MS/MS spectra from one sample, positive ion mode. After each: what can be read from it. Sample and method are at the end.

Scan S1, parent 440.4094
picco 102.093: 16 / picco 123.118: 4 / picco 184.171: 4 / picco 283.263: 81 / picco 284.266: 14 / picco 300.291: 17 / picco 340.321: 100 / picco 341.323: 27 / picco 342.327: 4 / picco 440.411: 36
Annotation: C27H54NO3+; most likely C27H53NO3 as [M+H]+. No structure assigned. (p = 0.93). It comes off at 6.7 min.
Fragment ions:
184.171 C11H22NO+
283.263 C18H35O2+
300.291 C18H38NO2+
340.321 C21H42NO2+
440.411 C27H54NO3+ (precursor)
Possible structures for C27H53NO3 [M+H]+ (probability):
CCCCCCCCCCCCCCCC(=O)OCCN1C(C)(C)CC(O)CC1(C)C (in silico) (0.20)
none of these (0.80)

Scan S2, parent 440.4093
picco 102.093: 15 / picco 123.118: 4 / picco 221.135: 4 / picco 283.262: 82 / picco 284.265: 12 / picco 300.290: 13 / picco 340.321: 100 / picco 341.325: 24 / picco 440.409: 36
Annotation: C27H54NO3+; most likely C27H53NO3 as [M+H]+. No structure assigned. (p = 0.92). It comes off at 6.7 min.
Fragment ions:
283.262 C18H35O2+
300.290 C18H38NO2+
340.321 C21H42NO2+
440.409 C27H54NO3+ (precursor)
Possible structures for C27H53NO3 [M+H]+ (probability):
CCCCCCCCCCCCCCCC(=O)OCCN1C(C)(C)CC(O)CC1(C)C (in silico) (0.20)
none of these (0.80)

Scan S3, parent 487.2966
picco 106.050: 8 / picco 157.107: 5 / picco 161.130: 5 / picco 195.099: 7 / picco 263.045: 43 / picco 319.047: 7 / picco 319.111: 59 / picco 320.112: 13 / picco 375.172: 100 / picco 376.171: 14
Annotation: Composition C29H44O4P+; not identified further. (p = 0.93). It comes off at 6.9 min.
Fragment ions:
319.111 C17H20O4P+
375.172 C21H28O4P+
Possible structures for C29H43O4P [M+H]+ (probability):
CC(C)(C)c1cc2c(c(C(C)(C)C)c1)OP(=O)(O)Oc1c(cc(C(C)(C)C)cc1C(C)(C)C)C2 (0.15)
none of these (0.85)

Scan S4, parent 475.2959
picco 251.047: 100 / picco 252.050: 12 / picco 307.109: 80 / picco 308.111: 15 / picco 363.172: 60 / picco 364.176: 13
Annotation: C28H44O4P+; most likely C28H43O4P as [M+H]+. No structure assigned. Class: Organic phosphoric acids and derivatives. (p = 0.90). It comes off at 7.1 min.
Fragment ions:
251.047 C12H12O4P+
307.109 C16H20O4P+
363.172 C20H28O4P+
Possible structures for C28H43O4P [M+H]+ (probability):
bis(2,4-ditert-butylphenyl) hydrogen phosphate, CC(C)(C)c1ccc(OP(=O)(O)Oc2ccc(C(C)(C)C)cc2C(C)(C)C)c(C(C)(C)C)c1 (0.30)
bis(2,6-ditert-butylphenyl) hydrogen phosphate, CC(C)(C)c1cccc(C(C)(C)C)c1OP(=O)(O)Oc1c(C(C)(C)C)cccc1C(C)(C)C (0.07)
CC(C)(C)CC(C)(C)c1ccc(OP(=O)(O)Oc2ccc(C(C)(C)CC(C)(C)C)cc2)cc1 (0.04)
bis(3,5-ditert-butylphenyl) hydrogen phosphate, CC(C)(C)c1cc(OP(=O)(O)Oc2cc(C(C)(C)C)cc(C(C)(C)C)c2)cc(C(C)(C)C)c1 (0.03)
none of these (0.56)

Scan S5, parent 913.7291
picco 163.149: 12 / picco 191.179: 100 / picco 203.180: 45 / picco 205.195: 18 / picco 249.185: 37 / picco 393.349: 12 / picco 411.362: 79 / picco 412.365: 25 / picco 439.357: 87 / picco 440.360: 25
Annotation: Composition C60H97O6+; not identified further. (p = 0.96). It comes off at 7.2 min.
Fragment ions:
163.149 C12H19+
191.179 C14H23+
203.180 C15H23+
205.195 C15H25+
249.185 C16H25O2+
411.362 C29H47O+
439.357 C30H47O2+

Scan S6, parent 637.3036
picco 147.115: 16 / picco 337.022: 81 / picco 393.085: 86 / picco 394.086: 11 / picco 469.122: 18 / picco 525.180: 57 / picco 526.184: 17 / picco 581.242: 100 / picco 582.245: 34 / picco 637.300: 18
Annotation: No annotation. It comes off at 7.6 min.

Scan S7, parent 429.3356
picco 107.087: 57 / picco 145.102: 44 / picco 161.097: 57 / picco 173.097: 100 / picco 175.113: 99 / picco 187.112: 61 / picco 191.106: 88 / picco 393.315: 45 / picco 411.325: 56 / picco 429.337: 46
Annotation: C28H45O3+; most likely C28H44O3 as [M+H]+. No structure assigned. Class: Steroids and steroid derivatives. (p = 0.77). It comes off at 8.1 min.
Fragment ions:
107.087 C8H11+
145.102 C11H13+
161.097 C11H13O+
173.097 C12H13O+
175.113 C12H15O+
187.112 C13H15O+
191.106 C12H15O2+
393.315 C28H41O+ (loss of 2 H2O)
411.325 C28H43O2+ (loss of H2O)
429.337 C28H45O3+ (precursor)
Possible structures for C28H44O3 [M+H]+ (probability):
Ergosterol peroxide, CC(C)C(C)C=CC(C)C1CCC2C1(C)CCC1C23C=CC2(CC(O)CCC12C)OO3 (0.31)
CC(C)CC=CC(C)C1CCC2C1(C)CCC1C23C=CC2(CC(C)(O)CCC12C)OO3 (0.09)
CC(C)C(C)C=CC(C)C1CCC2(C)C1CCC1C3(C)CCC(O)CC34C=CC12OO4 (0.04)
none of these (0.56)

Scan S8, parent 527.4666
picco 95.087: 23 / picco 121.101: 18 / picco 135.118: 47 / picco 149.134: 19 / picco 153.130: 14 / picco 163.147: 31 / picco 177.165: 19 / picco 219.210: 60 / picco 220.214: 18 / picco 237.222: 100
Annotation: C32H63O5+; most likely C32H62O5 as [M+H]+. No structure assigned. (p = 0.94). It comes off at 8.7 min.
Fragment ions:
121.101 C9H13+
135.118 C10H15+
149.134 C11H17+
177.165 C13H21+
219.210 C16H27+
237.222 C16H29O+
Possible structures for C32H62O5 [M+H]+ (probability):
16-(16-hydroxyhexadecanoyloxy)hexadecanoic acid, O=C(O)CCCCCCCCCCCCCCCOC(=O)CCCCCCCCCCCCCCCO (0.44)
none of these (0.56)

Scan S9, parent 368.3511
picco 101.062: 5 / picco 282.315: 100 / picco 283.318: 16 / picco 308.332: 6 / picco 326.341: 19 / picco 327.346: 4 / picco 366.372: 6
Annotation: Composition C23H46NO2+; not identified further. (p = 0.99). It comes off at 9.0 min.
Fragment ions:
282.315 C19H40N+ (loss of C4H6O2)
308.332 C21H42N+ (loss of C2H4O2)
326.341 C21H44NO+ (loss of C2H2O)

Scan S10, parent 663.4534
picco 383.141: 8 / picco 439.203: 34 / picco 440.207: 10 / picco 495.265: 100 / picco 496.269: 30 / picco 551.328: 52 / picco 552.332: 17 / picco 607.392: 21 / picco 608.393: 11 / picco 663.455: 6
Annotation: Putatively Tris(2,4-di-tert-butylphenyl)phosphate (C42H63O4P, [M+H]+): CC(C)(C)c1ccc(OP(=O)(Oc2ccc(C(C)(C)C)cc2C(C)(C)C)Oc2ccc(C(C)(C)C)cc2C(C)(C)C)c(C(C)(C)C)c1. Class: Organic acids and derivatives > Organic phosphoric acids and derivatives. It comes off at 10.2 min.
Fragment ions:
383.141 C22H24O4P+
439.203 C26H32O4P+
495.265 C30H40O4P+
551.328 C34H48O4P+
607.392 C38H56O4P+ (loss of C4H8)
663.455 C42H64O4P+ (precursor)

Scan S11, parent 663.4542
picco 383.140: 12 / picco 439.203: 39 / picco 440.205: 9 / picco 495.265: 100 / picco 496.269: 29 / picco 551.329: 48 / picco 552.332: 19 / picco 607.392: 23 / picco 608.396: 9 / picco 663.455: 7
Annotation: C42H63O4P, seen as [M+H]+. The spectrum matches Tris(2,4-di-tert-butylphenyl)phosphate, CC(C)(C)c1ccc(OP(=O)(Oc2ccc(C(C)(C)C)cc2C(C)(C)C)Oc2ccc(C(C)(C)C)cc2C(C)(C)C)c(C(C)(C)C)c1 (MSI level 2). Compound class: Organic phosphoric acids and derivatives. It comes off at 10.2 min.
Fragment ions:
383.140 C22H24O4P+
439.203 C26H32O4P+
495.265 C30H40O4P+
551.329 C34H48O4P+
607.392 C38H56O4P+ (loss of C4H8)
663.455 C42H64O4P+ (precursor)

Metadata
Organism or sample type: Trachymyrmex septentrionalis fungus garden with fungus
Mass spectrometer: maXis
Study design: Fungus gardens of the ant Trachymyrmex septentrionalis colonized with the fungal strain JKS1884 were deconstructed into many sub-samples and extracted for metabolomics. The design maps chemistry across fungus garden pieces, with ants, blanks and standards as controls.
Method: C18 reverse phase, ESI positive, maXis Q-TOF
Strain: JKS1884
Extract: dichloromethane-methanol 2:1
Material: fungus garden
Data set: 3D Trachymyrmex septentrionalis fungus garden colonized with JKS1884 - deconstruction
